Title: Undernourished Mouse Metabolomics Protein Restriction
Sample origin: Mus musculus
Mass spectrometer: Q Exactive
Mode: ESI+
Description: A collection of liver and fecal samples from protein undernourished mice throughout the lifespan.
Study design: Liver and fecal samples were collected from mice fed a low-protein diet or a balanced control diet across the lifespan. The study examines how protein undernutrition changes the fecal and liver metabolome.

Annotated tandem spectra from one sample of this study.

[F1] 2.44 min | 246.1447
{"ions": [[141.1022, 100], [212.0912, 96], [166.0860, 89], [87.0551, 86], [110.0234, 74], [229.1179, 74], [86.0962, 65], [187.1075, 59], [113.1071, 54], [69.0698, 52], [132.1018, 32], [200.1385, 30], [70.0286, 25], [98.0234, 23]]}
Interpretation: C10H20N3O4+; most likely C10H19N3O4 as [M+H]+. No structure assigned. Class: Carboxylic acids and derivatives.
Chance of each structure for C10H19N3O4 [M+H]+: Asparaginyl-Isoleucine, CCC(C)C(NC(=O)C(N)CC(N)=O)C(=O)O: 0.18; Asn-Leu, CC(C)CC(NC(=O)C(N)CC(N)=O)C(=O)O: 0.04; not listed: 0.78
Annotated peaks: m/z 229.1179 C10H17N2O4+ loss of NH3; m/z 200.1385 C9H18N3O2+ loss of CH2O2; m/z 187.1075 C8H15N2O3+ loss of C2H5NO; m/z 166.0860 C9H12NO2+ loss of CH8N2O2; m/z 141.1022 C7H13N2O+; m/z 132.1018 C6H14NO2+; m/z 113.1071 C6H13N2+; m/z 110.0234 C5H4NO2+; m/z 98.0234 C4H4NO2+; m/z 87.0551 C3H7N2O+; m/z 86.0962 C5H12N+; m/z 70.0286 C3H4NO+; m/z 69.0698 C5H9+

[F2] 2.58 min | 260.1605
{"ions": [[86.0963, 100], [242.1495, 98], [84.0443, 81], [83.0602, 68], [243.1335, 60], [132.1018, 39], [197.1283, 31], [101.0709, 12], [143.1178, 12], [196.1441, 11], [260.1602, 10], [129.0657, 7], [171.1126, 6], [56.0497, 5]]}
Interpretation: C11H22N3O4+; most likely C11H21N3O4 as [M+H]+. No structure assigned.
Chance of each structure for C11H21N3O4 [M+H]+: Gln-Ile, CCC(C)C(NC(=O)C(N)CCC(N)=O)C(=O)O: 0.10; Gln-Leu, CC(C)CC(NC(=O)C(N)CCC(N)=O)C(=O)O: 0.06; not listed: 0.84
Annotated peaks: m/z 260.1602 C11H22N3O4+ precursor; m/z 243.1335 C11H19N2O4+ loss of NH3; m/z 242.1495 C11H20N3O3+ loss of H2O; m/z 197.1283 C10H17N2O2+ loss of CH5NO2; m/z 196.1441 C10H18N3O+ loss of CH2O2 + H2O; m/z 171.1126 C8H15N2O2+ loss of C3H7NO2; m/z 143.1178 C7H15N2O+; m/z 132.1018 C6H14NO2+; m/z 129.0657 C5H9N2O2+; m/z 101.0709 C4H9N2O+; m/z 86.0963 C5H12N+; m/z 84.0443 C4H6NO+; m/z 83.0602 C4H7N2+; m/z 56.0497 C3H6N+

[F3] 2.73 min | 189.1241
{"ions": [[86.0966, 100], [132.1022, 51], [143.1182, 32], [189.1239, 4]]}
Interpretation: C8H17N2O3+; most likely C8H16N2O3 as [M+H]+. No structure assigned.
Chance of each structure for C8H16N2O3 [M+H]+: Gly-Ile, CCC(C)C(NC(=O)CN)C(=O)O: 0.16; Gly-Leu, CC(C)CC(NC(=O)CN)C(=O)O: 0.12; not listed: 0.72
Annotated peaks: m/z 189.1239 C8H17N2O3+ precursor; m/z 143.1182 C7H15N2O+ loss of CH2O2; m/z 132.1022 C6H14NO2+ loss of C2H3NO; m/z 86.0966 C5H12N+

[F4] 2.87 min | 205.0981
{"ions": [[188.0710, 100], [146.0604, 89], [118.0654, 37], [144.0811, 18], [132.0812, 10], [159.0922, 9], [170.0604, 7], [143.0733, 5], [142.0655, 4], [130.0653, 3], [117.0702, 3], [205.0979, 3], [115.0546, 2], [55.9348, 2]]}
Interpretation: C11H12N2O2, seen as [M+H]+. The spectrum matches Tryptophan, NC(Cc1c[nH]c2ccccc12)C(=O)O (MSI level 2).
Annotated peaks: m/z 205.0979 C11H13N2O2+ precursor; m/z 188.0710 C11H10NO2+ loss of NH3; m/z 170.0604 C11H8NO+ loss of H2O + NH3; m/z 159.0922 C10H11N2+ tryptophan immonium; m/z 146.0604 C9H8NO+ loss of C2H5NO; m/z 144.0811 C10H10N+ loss of CH3NO2; m/z 142.0655 C10H8N+ loss of CH5NO2; m/z 132.0812 C9H10N+ from *Cc1c[nH]c2ccccc12; m/z 130.0653 C9H8N+ indolylmethyl (quinolinium); m/z 118.0654 C8H8N+ from *c1c[nH]c2ccccc12; m/z 117.0702 C9H9+ loss of C2H4N2O2; m/z 115.0546 C9H7+ loss of C2H6N2O2

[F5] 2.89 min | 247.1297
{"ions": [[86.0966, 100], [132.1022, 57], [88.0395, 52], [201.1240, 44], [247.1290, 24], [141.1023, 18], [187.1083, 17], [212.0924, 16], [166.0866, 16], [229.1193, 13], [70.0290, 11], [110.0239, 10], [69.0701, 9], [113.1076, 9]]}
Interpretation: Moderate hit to aspartylleucine, CC(C)CC(NC(=O)C(N)CC(=O)O)C(=O)O; C10H18N2O5 as [M+H]+. The formula is firmer than the structure.
Annotated peaks: m/z 247.1290 C10H19N2O5+ precursor; m/z 229.1193 C10H17N2O4+ loss of H2O; m/z 212.0924 C10H14NO4+ loss of H2O + NH3; m/z 201.1240 C9H17N2O3+ loss of CH2O2; m/z 187.1083 C8H15N2O3+ loss of C2H4O2; m/z 166.0866 C9H12NO2+ loss of CH7NO3; m/z 141.1023 C7H13N2O+; m/z 132.1022 C6H14NO2+; m/z 113.1076 C6H13N2+; m/z 110.0239 C5H4NO2+; m/z 88.0395 C3H6NO2+; m/z 86.0966 C5H12N+; m/z 70.0290 C3H4NO+; m/z 69.0701 C5H9+

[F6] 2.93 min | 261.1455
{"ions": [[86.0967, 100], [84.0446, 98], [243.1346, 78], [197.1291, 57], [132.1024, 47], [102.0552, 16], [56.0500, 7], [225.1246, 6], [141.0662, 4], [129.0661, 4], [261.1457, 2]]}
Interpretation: C11H21N2O5+; most likely C11H20N2O5 as [M+H]+. No structure assigned. Class: Carboxylic acids and derivatives.
Chance of each structure for C11H20N2O5 [M+H]+: glutamylisoleucine, CCC(C)C(NC(=O)C(N)CCC(=O)O)C(=O)O: 0.43; Glu-Leu, CC(C)CC(NC(=O)C(N)CCC(=O)O)C(=O)O: 0.03; gamma-Glu-Ile, CCC(C)C(NC(=O)CCC(N)C(=O)O)C(=O)O: 0.03; not listed: 0.51
Annotated peaks: m/z 261.1457 C11H21N2O5+ precursor; m/z 243.1346 C11H19N2O4+ loss of H2O; m/z 225.1246 C11H17N2O3+ loss of 2 H2O; m/z 197.1291 C10H17N2O2+ loss of CH2O2 + H2O; m/z 141.0662 C6H9N2O2+; m/z 132.1024 C6H14NO2+; m/z 102.0552 C4H8NO2+; m/z 86.0967 C5H12N+; m/z 84.0446 C4H6NO+; m/z 56.0500 C3H6N+

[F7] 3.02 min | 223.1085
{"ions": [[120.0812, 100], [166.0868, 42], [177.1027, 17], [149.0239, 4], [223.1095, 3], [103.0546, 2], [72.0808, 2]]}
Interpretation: Neutral formula C11H14N2O3 ([M+H]+); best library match Glycyl-L-phenylalanine, SMILES c1cccc(CC(NC(=O)CN)C(=O)O)c1.
Annotated peaks: m/z 223.1095 C11H15N2O3+ precursor; m/z 177.1027 C10H13N2O+ loss of CH2O2; m/z 166.0868 C9H12NO2+ from *NC(Cc1ccccc1)C(=O)O; m/z 120.0812 C8H10N+ phenylalanine immonium; m/z 103.0546 C8H7+

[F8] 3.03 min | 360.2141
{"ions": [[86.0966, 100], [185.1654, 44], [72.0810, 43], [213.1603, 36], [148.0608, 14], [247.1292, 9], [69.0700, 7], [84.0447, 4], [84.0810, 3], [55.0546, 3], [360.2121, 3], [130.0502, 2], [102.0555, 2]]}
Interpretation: C16H30N3O6+; most likely C16H29N3O6 as [M+H]+. No structure assigned. Class: Polypeptides.
Chance of each structure for C16H29N3O6 [M+H]+: Ile-Val-Glu, CCC(C)C(N)C(=O)NC(C(=O)NC(CCC(=O)O)C(=O)O)C(C)C: 0.48; Leu-Val-Glu, CC(C)CC(N)C(=O)NC(C(=O)NC(CCC(=O)O)C(=O)O)C(C)C: 0.06; Val-Ile-Glu, CCC(C)C(NC(=O)C(N)C(C)C)C(=O)NC(CCC(=O)O)C(=O)O: 0.04; not listed: 0.42
Annotated peaks: m/z 360.2121 C16H30N3O6+ precursor; m/z 247.1292 C10H19N2O5+; m/z 213.1603 C11H21N2O2+; m/z 185.1654 C10H21N2O+; m/z 148.0608 C5H10NO4+; m/z 86.0966 C5H12N+; m/z 72.0810 C4H10N+; m/z 69.0700 C5H9+

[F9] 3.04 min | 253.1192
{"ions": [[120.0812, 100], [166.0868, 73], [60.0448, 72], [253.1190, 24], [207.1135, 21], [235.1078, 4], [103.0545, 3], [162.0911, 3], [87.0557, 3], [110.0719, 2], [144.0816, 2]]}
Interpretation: Level 3: C12H16N2O4 | [M+H]+ | Ser-phe or isomer | NC(CO)C(=O)NC(Cc1ccccc1)C(=O)O.
Annotated peaks: m/z 253.1190 C12H17N2O4+ precursor; m/z 235.1078 C12H15N2O3+ loss of H2O; m/z 207.1135 C11H15N2O2+ loss of CH2O2; m/z 166.0868 C9H12NO2+ loss of C3H5NO2; m/z 162.0911 C10H12NO+ loss of C2H5NO3; m/z 144.0816 C10H10N+; m/z 120.0812 C8H10N+; m/z 87.0557 C3H7N2O+; m/z 60.0448 C2H6NO+

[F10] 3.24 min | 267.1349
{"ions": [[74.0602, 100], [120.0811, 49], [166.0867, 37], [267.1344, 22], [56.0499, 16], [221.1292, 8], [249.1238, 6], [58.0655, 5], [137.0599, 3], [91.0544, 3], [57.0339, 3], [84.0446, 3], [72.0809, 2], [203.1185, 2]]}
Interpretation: H-Thr-Phe-OH, C13H18N2O4, [M+H]+, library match (level 2). SMILES CC(O)C(N)C(=O)NC(Cc1ccccc1)C(=O)O.
Annotated peaks: m/z 267.1344 C13H19N2O4+ precursor; m/z 249.1238 C13H17N2O3+ loss of H2O; m/z 221.1292 C12H17N2O2+ loss of CH2O2; m/z 203.1185 C12H15N2O+ loss of CH2O2 + H2O; m/z 166.0867 C9H12NO2+ from *NC(Cc1ccccc1)C(=O)O; m/z 137.0599 C8H9O2+; m/z 120.0811 C8H10N+ phenylalanine immonium; m/z 91.0544 C7H7+ benzyl/tropylium; m/z 84.0446 C4H6NO+; m/z 74.0602 C3H8NO+; m/z 72.0809 C4H10N+; m/z 58.0655 C3H8N+; m/z 57.0339 C3H5O+; m/z 56.0499 C3H6N+

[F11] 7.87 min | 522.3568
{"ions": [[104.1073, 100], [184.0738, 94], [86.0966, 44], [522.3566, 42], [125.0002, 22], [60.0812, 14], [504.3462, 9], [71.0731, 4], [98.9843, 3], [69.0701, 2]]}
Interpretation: Lipid: LPC 18:1 (C26H52NO7P, [M+H]+).
Annotated peaks: m/z 522.3566 C26H53NO7P+ precursor; m/z 504.3462 C26H51NO6P+ loss of H2O; m/z 184.0738 C5H15NO4P+; m/z 125.0002 C2H6O4P+; m/z 104.1073 C5H14NO+; m/z 86.0966 C5H12N+; m/z 60.0812 C3H10N+

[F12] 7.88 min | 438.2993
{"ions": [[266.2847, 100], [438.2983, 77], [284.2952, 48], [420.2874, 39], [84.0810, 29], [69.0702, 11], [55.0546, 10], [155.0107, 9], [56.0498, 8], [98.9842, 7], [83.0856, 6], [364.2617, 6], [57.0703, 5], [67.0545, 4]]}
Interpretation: [M+H]+ of C21H44NO6P. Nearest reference: LPE O-16:1; the fit is partial.
Annotated peaks: m/z 438.2983 C21H45NO6P+ precursor; m/z 420.2874 C21H43NO5P+ loss of H2O; m/z 364.2617 C18H39NO4P+ loss of C3H6O2; m/z 284.2952 C18H38NO+; m/z 266.2847 C18H36N+; m/z 155.0107 C3H8O5P+; m/z 98.9842 H4O4P+; m/z 84.0810 C5H10N+; m/z 83.0856 C6H11+

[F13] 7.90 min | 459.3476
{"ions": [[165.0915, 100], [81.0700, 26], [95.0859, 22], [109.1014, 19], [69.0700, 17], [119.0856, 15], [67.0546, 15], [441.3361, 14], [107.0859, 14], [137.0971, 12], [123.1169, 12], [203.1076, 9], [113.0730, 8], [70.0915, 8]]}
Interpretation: Composition C29H47O4+; not identified further.
Annotated peaks: m/z 441.3361 C29H45O3+ loss of H2O; m/z 203.1076 C13H15O2+; m/z 165.0915 C10H13O2+; m/z 137.0971 C9H13O+; m/z 123.1169 C9H15+; m/z 119.0856 C9H11+; m/z 109.1014 C8H13+; m/z 107.0859 C8H11+; m/z 95.0859 C7H11+; m/z 81.0700 C6H9+; m/z 69.0700 C5H9+; m/z 67.0546 C5H7+

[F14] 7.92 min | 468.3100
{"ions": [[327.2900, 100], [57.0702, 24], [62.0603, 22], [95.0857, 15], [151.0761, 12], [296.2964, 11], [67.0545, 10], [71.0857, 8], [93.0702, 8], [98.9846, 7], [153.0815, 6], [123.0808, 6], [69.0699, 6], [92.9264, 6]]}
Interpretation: Fragments are those of a lysophosphatidylethanolamine. Mass fits LPE 17:0, C22H46NO7P, as [M+H]+. Branching and the place of the chain on the backbone are not determined.
Annotated peaks: m/z 327.2900 C20H39O3+; m/z 296.2964 C19H38NO+; m/z 151.0761 C9H11O2+; m/z 123.0808 C8H11O+; m/z 98.9846 H4O4P+; m/z 95.0857 C7H11+; m/z 93.0702 C7H9+; m/z 71.0857 C5H11+; m/z 69.0699 C5H9+; m/z 67.0545 C5H7+; m/z 62.0603 C2H8NO+; m/z 57.0702 C4H9+

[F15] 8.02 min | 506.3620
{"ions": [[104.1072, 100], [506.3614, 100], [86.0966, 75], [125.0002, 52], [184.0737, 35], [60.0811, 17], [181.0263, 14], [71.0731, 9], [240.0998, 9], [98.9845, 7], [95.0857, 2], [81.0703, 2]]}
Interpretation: C26H53NO6P+; most likely C26H52NO6P as [M+H]+. No structure assigned.
Annotated peaks: m/z 506.3614 C26H53NO6P+ precursor; m/z 240.0998 C8H19NO5P+; m/z 184.0737 C5H15NO4P+; m/z 181.0263 C5H10O5P+; m/z 125.0002 C2H6O4P+; m/z 104.1072 C5H14NO+; m/z 98.9845 H4O4P+; m/z 86.0966 C5H12N+; m/z 60.0811 C3H10N+

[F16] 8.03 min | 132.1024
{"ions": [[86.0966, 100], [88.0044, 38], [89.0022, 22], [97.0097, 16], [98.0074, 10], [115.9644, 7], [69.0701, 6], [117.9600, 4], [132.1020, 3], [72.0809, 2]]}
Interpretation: C6H14NO2+; most likely C6H13NO2 as [M+H]+. No structure assigned.
Chance of each structure for C6H13NO2 [M+H]+: Leucine, CC(C)CC(N)C(=O)O: 0.13; Isoleucine, CCC(C)C(N)C(=O)O: 0.06; Norleucine, CCCCC(N)C(=O)O: 0.04; not listed: 0.77
Annotated peaks: m/z 132.1020 C6H14NO2+ precursor; m/z 86.0966 C5H12N+ loss of CH2O2; m/z 69.0701 C5H9+ loss of CH5NO2

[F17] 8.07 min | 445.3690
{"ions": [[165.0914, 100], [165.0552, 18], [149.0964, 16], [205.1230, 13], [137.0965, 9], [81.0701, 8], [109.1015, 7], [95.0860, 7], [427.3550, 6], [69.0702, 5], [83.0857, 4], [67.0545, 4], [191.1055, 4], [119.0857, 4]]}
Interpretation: Composition C29H49O3+; not identified further.
Annotated peaks: m/z 427.3550 C29H47O2+ loss of H2O; m/z 205.1230 C13H17O2+; m/z 191.1055 C12H15O2+; m/z 165.0914 C10H13O2+; m/z 165.0552 C9H9O3+; m/z 149.0964 C10H13O+; m/z 137.0965 C9H13O+; m/z 119.0857 C9H11+; m/z 109.1015 C8H13+; m/z 95.0860 C7H11+; m/z 83.0857 C6H11+; m/z 81.0701 C6H9+; m/z 69.0702 C5H9+; m/z 67.0545 C5H7+

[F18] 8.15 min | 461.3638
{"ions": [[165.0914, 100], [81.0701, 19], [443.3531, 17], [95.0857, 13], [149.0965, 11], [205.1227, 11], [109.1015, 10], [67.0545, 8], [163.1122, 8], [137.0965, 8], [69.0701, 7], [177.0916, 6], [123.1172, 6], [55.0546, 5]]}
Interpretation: Composition C29H49O4+; not identified further.
Annotated peaks: m/z 443.3531 C29H47O3+ loss of H2O; m/z 205.1227 C13H17O2+; m/z 177.0916 C11H13O2+; m/z 165.0914 C10H13O2+; m/z 163.1122 C11H15O+; m/z 149.0965 C10H13O+; m/z 137.0965 C9H13O+; m/z 123.1172 C9H15+; m/z 109.1015 C8H13+; m/z 95.0857 C7H11+; m/z 81.0701 C6H9+; m/z 69.0701 C5H9+; m/z 67.0545 C5H7+; m/z 55.0546 C4H7+

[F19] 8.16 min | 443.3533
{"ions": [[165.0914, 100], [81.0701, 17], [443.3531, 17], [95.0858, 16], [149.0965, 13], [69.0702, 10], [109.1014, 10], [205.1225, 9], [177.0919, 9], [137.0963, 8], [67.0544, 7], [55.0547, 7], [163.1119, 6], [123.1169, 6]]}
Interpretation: Composition C29H47O3+; not identified further. Class: Prenol lipids.
Annotated peaks: m/z 443.3531 C29H47O3+ precursor; m/z 205.1225 C13H17O2+; m/z 177.0919 C11H13O2+; m/z 165.0914 C10H13O2+; m/z 163.1119 C11H15O+; m/z 149.0965 C10H13O+; m/z 137.0963 C9H13O+; m/z 123.1169 C9H15+; m/z 109.1014 C8H13+; m/z 95.0858 C7H11+; m/z 81.0701 C6H9+; m/z 69.0702 C5H9+; m/z 67.0544 C5H7+; m/z 55.0547 C4H7+

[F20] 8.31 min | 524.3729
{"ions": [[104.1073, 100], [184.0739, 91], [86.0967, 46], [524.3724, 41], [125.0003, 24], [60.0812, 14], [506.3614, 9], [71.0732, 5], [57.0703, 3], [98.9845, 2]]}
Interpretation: lysophosphatidylcholine; LPC 18:0; C26H54NO7P; [M+H]+.
Annotated peaks: m/z 524.3724 C26H55NO7P+ precursor; m/z 506.3614 C26H53NO6P+ loss of H2O; m/z 184.0739 C5H15NO4P+; m/z 125.0003 C2H6O4P+; m/z 104.1073 C5H14NO+; m/z 86.0967 C5H12N+; m/z 60.0812 C3H10N+

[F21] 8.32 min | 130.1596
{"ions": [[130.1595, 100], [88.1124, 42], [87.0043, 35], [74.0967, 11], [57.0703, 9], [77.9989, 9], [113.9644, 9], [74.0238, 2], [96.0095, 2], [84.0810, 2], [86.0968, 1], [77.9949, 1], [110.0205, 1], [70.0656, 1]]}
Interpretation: Composition C8H20N+; not identified further. Possibly formed in the source.
Annotated peaks: m/z 130.1595 C8H20N+ precursor; m/z 88.1124 C5H14N+ loss of C3H6; m/z 74.0967 C4H12N+ loss of C4H8; m/z 57.0703 C4H9+ loss of C4H11N

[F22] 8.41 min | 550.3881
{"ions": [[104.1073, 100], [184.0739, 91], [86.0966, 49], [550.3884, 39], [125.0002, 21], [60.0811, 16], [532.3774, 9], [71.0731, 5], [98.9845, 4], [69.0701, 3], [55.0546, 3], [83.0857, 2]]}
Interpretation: Fragments are those of a lysophosphatidylcholine. Mass fits LPC 20:1, C28H56NO7P, as [M+H]+.
Annotated peaks: m/z 550.3884 C28H57NO7P+ precursor; m/z 532.3774 C28H55NO6P+ loss of H2O; m/z 184.0739 C5H15NO4P+; m/z 125.0002 C2H6O4P+; m/z 104.1073 C5H14NO+; m/z 86.0966 C5H12N+; m/z 60.0811 C3H10N+

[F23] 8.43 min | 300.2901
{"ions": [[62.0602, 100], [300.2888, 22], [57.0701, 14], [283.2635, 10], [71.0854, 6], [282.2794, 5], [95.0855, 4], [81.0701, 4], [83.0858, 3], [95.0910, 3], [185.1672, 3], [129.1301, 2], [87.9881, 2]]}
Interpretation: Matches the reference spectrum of Palmitoylethanolamide. Formula C18H37NO2, ion [M+H]+, structure CCCCCCCCCCCCCCCC(=O)NCCO. Branching and double-bond position are not determined by this spectrum.
Annotated peaks: m/z 300.2888 C18H38NO2+ precursor; m/z 283.2635 C18H35O2+ loss of NH3; m/z 282.2794 C18H36NO+ loss of H2O; m/z 95.0855 C7H11+; m/z 83.0858 C6H11+; m/z 81.0701 C6H9+; m/z 71.0854 C5H11+; m/z 62.0602 C2H8NO+; m/z 57.0701 C4H9+

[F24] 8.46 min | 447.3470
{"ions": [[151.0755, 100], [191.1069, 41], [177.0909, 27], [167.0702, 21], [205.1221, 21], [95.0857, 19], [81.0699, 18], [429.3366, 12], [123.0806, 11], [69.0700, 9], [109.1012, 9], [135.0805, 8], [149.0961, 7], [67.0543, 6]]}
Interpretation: Composition C28H47O4+; not identified further.
Annotated peaks: m/z 429.3366 C28H45O3+ loss of H2O; m/z 205.1221 C13H17O2+; m/z 191.1069 C12H15O2+; m/z 177.0909 C11H13O2+; m/z 167.0702 C9H11O3+; m/z 151.0755 C9H11O2+; m/z 149.0961 C10H13O+; m/z 135.0805 C9H11O+; m/z 123.0806 C8H11O+; m/z 109.1012 C8H13+; m/z 95.0857 C7H11+; m/z 81.0699 C6H9+; m/z 69.0700 C5H9+; m/z 67.0543 C5H7+

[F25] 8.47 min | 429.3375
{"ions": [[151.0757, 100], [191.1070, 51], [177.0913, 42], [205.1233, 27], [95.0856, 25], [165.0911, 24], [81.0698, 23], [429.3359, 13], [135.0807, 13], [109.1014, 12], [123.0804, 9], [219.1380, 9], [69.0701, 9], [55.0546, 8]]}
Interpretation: Composition C28H45O3+; not identified further. Class: Prenol lipids.
Chance of each structure: 13'-Carboxy-gamma-tocopherol, Cc1c(O)cc2c(c1C)OC(C)(CCCC(C)CCCC(C)CCCC(C)C(=O)O)CC2 as [M+H-H2O]+: 0.14; CC(C)=CCCC(C)=CCCC(C)=CCCC(C)(O)CCc1cc(O)c(C)c(C)c1O as [M+H]+: 0.05; CC(C)=CCCC(C)=CCCC(C)=CCCC(C)(O)CCc1c(C)c(O)cc(C)c1O as [M+H]+: 0.04; not listed: 0.77
Annotated peaks: m/z 429.3359 C28H45O3+ precursor; m/z 219.1380 C14H19O2+; m/z 205.1233 C13H17O2+; m/z 191.1070 C12H15O2+; m/z 177.0913 C11H13O2+; m/z 165.0911 C10H13O2+; m/z 151.0757 C9H11O2+; m/z 135.0807 C9H11O+; m/z 123.0804 C8H11O+; m/z 109.1014 C8H13+; m/z 95.0856 C7H11+; m/z 81.0698 C6H9+; m/z 69.0701 C5H9+; m/z 55.0546 C4H7+

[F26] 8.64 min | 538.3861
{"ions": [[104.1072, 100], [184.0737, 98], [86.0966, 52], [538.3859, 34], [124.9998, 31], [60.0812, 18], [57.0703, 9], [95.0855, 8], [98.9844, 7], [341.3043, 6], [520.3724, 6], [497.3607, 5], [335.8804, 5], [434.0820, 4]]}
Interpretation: [M+H]+ of LPC 19:0, C27H56NO7P (rule-based lipid annotation).
Annotated peaks: m/z 538.3859 C27H57NO7P+ precursor; m/z 497.3607 C25H54O7P+ loss of C2H3N; m/z 341.3043 C21H41O3+; m/z 184.0737 C5H15NO4P+; m/z 124.9998 C2H6O4P+; m/z 104.1072 C5H14NO+; m/z 98.9844 H4O4P+; m/z 95.0855 C7H11+; m/z 86.0966 C5H12N+; m/z 60.0812 C3H10N+; m/z 57.0703 C4H9+

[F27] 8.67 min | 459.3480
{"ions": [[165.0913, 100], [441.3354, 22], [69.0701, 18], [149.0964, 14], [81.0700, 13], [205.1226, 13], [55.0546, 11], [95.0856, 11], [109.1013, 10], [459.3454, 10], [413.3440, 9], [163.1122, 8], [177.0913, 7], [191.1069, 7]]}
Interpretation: Composition C29H47O4+; not identified further.
Annotated peaks: m/z 459.3454 C29H47O4+ precursor; m/z 441.3354 C29H45O3+ loss of H2O; m/z 413.3440 C28H45O2+ loss of CH2O2; m/z 205.1226 C13H17O2+; m/z 191.1069 C12H15O2+; m/z 177.0913 C11H13O2+; m/z 165.0913 C10H13O2+; m/z 163.1122 C11H15O+; m/z 149.0964 C10H13O+; m/z 109.1013 C8H13+; m/z 95.0856 C7H11+; m/z 81.0700 C6H9+; m/z 69.0701 C5H9+; m/z 55.0546 C4H7+

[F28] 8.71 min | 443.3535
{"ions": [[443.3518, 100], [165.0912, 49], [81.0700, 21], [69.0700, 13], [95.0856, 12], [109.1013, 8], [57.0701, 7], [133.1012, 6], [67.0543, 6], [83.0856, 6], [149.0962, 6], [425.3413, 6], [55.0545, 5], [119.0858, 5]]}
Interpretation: Composition C29H47O3+; not identified further.
Annotated peaks: m/z 443.3518 C29H47O3+ precursor; m/z 425.3413 C29H45O2+ loss of H2O; m/z 165.0912 C10H13O2+; m/z 149.0962 C10H13O+; m/z 133.1012 C10H13+; m/z 119.0858 C9H11+; m/z 109.1013 C8H13+; m/z 95.0856 C7H11+; m/z 83.0856 C6H11+; m/z 81.0700 C6H9+; m/z 69.0700 C5H9+; m/z 67.0543 C5H7+; m/z 57.0701 C4H9+; m/z 55.0545 C4H7+

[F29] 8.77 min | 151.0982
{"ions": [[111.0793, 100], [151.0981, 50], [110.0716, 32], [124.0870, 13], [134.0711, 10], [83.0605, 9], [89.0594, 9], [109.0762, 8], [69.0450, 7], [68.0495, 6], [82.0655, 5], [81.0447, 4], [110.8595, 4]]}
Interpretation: Composition C7H11N4+; not identified further.
Annotated peaks: m/z 151.0981 C7H11N4+ precursor; m/z 134.0711 C7H8N3+ loss of NH3; m/z 124.0870 C6H10N3+ loss of HCN; m/z 110.0716 C5H8N3+ loss of C2H3N; m/z 109.0762 C6H9N2+ loss of CH2N2; m/z 83.0605 C4H7N2+ loss of C3H4N2; m/z 82.0655 C5H8N+ loss of C2H3N3; m/z 81.0447 C4H5N2+ loss of C3H6N2; m/z 69.0450 C3H5N2+ loss of C4H6N2; m/z 68.0495 C4H6N+ loss of C3H5N3

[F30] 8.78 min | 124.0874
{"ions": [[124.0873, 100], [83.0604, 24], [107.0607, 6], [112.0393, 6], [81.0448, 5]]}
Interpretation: Composition C6H10N3+; not identified further.
Annotated peaks: m/z 124.0873 C6H10N3+ precursor; m/z 107.0607 C6H7N2+ loss of NH3; m/z 83.0604 C4H7N2+ loss of C2H3N; m/z 81.0448 C4H5N2+ loss of C2H5N
